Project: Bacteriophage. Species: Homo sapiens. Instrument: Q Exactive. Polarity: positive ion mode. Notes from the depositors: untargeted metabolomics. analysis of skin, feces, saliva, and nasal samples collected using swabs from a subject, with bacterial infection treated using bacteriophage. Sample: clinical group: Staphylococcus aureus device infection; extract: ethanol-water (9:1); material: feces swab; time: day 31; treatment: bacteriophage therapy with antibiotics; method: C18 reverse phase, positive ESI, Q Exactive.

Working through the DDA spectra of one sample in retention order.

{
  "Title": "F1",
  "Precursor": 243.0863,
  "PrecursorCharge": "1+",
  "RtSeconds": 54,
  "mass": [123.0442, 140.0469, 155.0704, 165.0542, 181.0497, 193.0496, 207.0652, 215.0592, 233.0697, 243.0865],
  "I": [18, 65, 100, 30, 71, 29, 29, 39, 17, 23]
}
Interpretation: Ion C11H15O6+, likely [M+H]+ of C11H14O6; structure open. Likely class: Organooxygen compounds.
Chance of each structure for C11H14O6 [M+H]+: 2,3-dihydroxy-1-(4-hydroxy-3,5-dimethoxyphenyl)propan-1-one, COc1cc(C(=O)C(O)CO)cc(OC)c1O 0.48 | methyl 2-hydroxy-2-(4-hydroxy-3,5-dimethoxyphenyl)acetate, COC(=O)C(O)c1cc(OC)c(O)c(OC)c1 0.04 | other 0.48
Assigned peaks: 123.0442: C7H7O2+ | 140.0469: C7H8O3+• | 155.0704: C8H11O3+ (C3H4O3 lost) | 165.0542: C9H9O3+ (C2H6O3 lost) | 181.0497: C9H9O4+ (C2H6O2 lost) | 193.0496: C10H9O4+ (CH6O2 lost) | 207.0652: C11H11O4+ (2 H2O lost) | 243.0865: C11H15O6+ (precursor)

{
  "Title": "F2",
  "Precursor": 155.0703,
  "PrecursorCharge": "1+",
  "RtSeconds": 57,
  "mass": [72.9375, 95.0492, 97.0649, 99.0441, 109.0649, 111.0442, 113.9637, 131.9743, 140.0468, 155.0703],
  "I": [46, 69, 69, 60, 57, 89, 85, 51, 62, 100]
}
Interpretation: Composition C8H11O3+; not identified further.
Assigned peaks: 95.0492: C6H7O+ (C2H4O2 lost) | 97.0649: C6H9O+ (C2H2O2 lost) | 99.0441: C5H7O2+ (C3H4O lost) | 109.0649: C7H9O+ (CH2O2 lost) | 111.0442: C6H7O2+ (C2H4O lost) | 140.0468: C7H8O3+• | 155.0703: C8H11O3+ (precursor)

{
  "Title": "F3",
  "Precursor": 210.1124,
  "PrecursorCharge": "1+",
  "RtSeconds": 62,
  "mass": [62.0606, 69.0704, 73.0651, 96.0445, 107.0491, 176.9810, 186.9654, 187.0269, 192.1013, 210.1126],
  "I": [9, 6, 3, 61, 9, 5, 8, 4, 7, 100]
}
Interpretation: Best ion formula, uncertain: C11H16NO3+.
Chance of each structure for C11H15NO3 [M+H]+: 6-(4-oxo-1-pyridinyl)hexanoic acid, O=C(O)CCCCCn1ccc(=O)cc1 0.11 | 6-pyridin-3-yloxyhexanoic acid, O=C(O)CCCCCOc1cccnc1 0.05 | other 0.84
Assigned peaks: 62.0606: C2H8NO+ | 69.0704: C5H9+ | 73.0651: C4H9O+ | 96.0445: C5H6NO+ | 107.0491: C7H7O+ | 192.1013: C11H14NO2+ (H2O lost) | 210.1126: C11H16NO3+ (precursor)

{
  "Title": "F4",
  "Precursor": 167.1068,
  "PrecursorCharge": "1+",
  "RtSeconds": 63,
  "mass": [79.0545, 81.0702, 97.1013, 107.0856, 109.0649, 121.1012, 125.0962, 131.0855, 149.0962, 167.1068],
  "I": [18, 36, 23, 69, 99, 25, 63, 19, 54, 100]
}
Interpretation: Composition C10H15O2+; not identified further.
Assigned peaks: 79.0545: C6H7+ (C4H8O2 lost) | 81.0702: C6H9+ (C4H6O2 lost) | 97.1013: C7H13+ (C3H2O2 lost) | 107.0856: C8H11+ (C2H4O2 lost) | 109.0649: C7H9O+ (C3H6O lost) | 121.1012: C9H13+ (CH2O2 lost) | 125.0962: C8H13O+ (C2H2O lost) | 131.0855: C10H11+ (2 H2O lost) | 149.0962: C10H13O+ (H2O lost) | 167.1068: C10H15O2+ (precursor)

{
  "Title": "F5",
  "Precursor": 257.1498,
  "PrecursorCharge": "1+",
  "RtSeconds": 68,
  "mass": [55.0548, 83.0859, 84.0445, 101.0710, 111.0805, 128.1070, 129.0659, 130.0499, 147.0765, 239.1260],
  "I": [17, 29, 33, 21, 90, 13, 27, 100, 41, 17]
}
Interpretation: Ion C12H21N2O4+, likely [M+H]+ of C12H20N2O4; structure open. Likely class: Carboxylic acids and derivatives.
Chance of each structure for C12H20N2O4 [M+H]+: N(2)-[(2E)-3-methylhex-2-enoyl]-glutamine, CCCC(C)=CC(=O)NC(CCC(N)=O)C(=O)O 0.17 | 5-amino-2-(hept-2-enoylamino)-5-oxopentanoic acid, CCCCC=CC(=O)NC(CCC(N)=O)C(=O)O (in silico) 0.06 | other 0.77
Assigned peaks: 55.0548: C4H7+ | 83.0859: C6H11+ | 84.0445: C4H6NO+ | 101.0710: C4H9N2O+ | 111.0805: C7H11O+ | 128.1070: C7H14NO+ | 129.0659: C5H9N2O2+ | 130.0499: C5H8NO3+ | 147.0765: C5H11N2O3+

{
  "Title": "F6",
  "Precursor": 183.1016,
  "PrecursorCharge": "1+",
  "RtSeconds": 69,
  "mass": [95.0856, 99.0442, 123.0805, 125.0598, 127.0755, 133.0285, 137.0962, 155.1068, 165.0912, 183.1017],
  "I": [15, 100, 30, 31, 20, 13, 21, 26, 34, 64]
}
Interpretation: Ion C10H15O3+, likely [M+H]+ of C10H14O3; structure open.
Assigned peaks: 95.0856: C7H11+ (C3H4O3 lost) | 99.0442: C5H7O2+ (C5H8O lost) | 123.0805: C8H11O+ (C2H4O2 lost) | 125.0598: C7H9O2+ (C3H6O lost) | 127.0755: C7H11O2+ (C3H4O lost) | 137.0962: C9H13O+ (CH2O2 lost) | 155.1068: C9H15O2+ (CO lost) | 165.0912: C10H13O2+ (H2O lost) | 183.1017: C10H15O3+ (precursor)

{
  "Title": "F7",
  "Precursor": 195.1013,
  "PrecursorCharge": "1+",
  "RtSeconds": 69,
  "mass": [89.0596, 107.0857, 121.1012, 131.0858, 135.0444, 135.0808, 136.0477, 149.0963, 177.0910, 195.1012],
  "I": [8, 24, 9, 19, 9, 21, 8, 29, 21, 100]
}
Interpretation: Composition C11H15O3+; not identified further.
Assigned peaks: 107.0857: C8H11+ (C3H4O3 lost) | 121.1012: C9H13+ (C2H2O3 lost) | 131.0858: C10H11+ (CH2O2 + H2O lost) | 135.0444: C8H7O2+ (C3H8O lost) | 135.0808: C9H11O+ (C2H4O2 lost) | 149.0963: C10H13O+ (CH2O2 lost) | 177.0910: C11H13O2+ (H2O lost) | 195.1012: C11H15O3+ (precursor)

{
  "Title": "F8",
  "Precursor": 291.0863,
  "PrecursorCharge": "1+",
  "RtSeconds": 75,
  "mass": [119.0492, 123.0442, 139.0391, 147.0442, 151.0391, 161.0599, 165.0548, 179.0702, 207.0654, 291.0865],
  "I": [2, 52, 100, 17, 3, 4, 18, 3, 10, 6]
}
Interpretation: C15H14O6, seen as [M+H]+. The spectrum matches epicatechin, Oc1cc(O)c2c(c1)OC(c1ccc(O)c(O)c1)C(O)C2 (MSI level 2). The spectrum does not separate it from 3`,4,4`,5,7-Pentahydroxyflavan (Oc1cc(O)c2c(c1)OC(c1ccc(O)c(O)c1)CC2O).
Assigned peaks: 119.0492: C8H7O+ | 123.0442: C7H7O2+ | 139.0391: C7H7O3+ | 147.0442: C9H7O2+ | 151.0391: C8H7O3+ | 161.0599: C10H9O2+ | 165.0548: C9H9O3+ | 179.0702: C10H11O3+ | 207.0654: C11H11O4+ (C4H4O2 lost) | 291.0865: C15H15O6+ (precursor)

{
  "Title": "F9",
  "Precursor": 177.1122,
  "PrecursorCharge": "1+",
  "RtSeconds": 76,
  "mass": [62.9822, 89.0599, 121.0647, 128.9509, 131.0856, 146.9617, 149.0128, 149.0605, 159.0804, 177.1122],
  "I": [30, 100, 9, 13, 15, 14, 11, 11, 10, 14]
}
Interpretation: Composition C8H17O4+; not identified further.
Assigned peaks: 89.0599: C4H9O2+ (C4H8O2 lost) | 177.1122: C8H17O4+ (precursor)

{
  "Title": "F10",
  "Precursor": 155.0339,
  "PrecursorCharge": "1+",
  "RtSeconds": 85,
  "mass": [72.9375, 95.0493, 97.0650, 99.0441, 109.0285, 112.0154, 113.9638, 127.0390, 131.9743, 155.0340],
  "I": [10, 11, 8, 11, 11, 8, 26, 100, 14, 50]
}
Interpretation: Ion C7H7O4+, likely [M+H]+ of C7H6O4; structure open.
Assigned peaks: 99.0441: C5H7O2+ (C2O2 lost) | 109.0285: C6H5O2+ (CH2O2 lost) | 127.0390: C6H7O3+ (CO lost) | 155.0340: C7H7O4+ (precursor)

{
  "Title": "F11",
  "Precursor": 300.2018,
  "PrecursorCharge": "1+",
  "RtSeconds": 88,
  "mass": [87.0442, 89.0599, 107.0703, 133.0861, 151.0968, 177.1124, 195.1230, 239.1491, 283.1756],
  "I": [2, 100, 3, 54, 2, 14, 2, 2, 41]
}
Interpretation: Hexaethylene glycol, OCCOCCOCCOCCOCCOCCO; C12H26O7, [M+NH4]+. No standard was run. Likely class: Organooxygen compounds.
Chance of each structure for C12H26O7 [M+NH4]+: Hexaethylene glycol, OCCOCCOCCOCCOCCOCCO 0.95 | other 0.05
Assigned peaks: 89.0599: C4H9O2+ | 133.0861: C6H13O3+ | 283.1756: C12H27O7+ (NH3 lost)

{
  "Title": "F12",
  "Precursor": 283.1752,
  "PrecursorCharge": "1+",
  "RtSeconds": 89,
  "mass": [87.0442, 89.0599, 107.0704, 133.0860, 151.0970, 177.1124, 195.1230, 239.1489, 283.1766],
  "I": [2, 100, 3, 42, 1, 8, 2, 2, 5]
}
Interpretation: Level 2: Hexaethylene glycol | C12H26O7 | [M+H]+ | OCCOCCOCCOCCOCCOCCO. (Organic oxygen compounds > Organooxygen compounds) May be an in-source fragment of F11.
Assigned peaks: 87.0442: C4H7O2+ | 89.0599: C4H9O2+ | 133.0860: C6H13O3+ | 151.0970: C6H15O4+ | 177.1124: C8H17O4+ | 195.1230: C8H19O5+ (C4H8O2 lost) | 239.1489: C10H23O6+ (C2H4O lost) | 283.1766: C12H27O7+ (precursor)
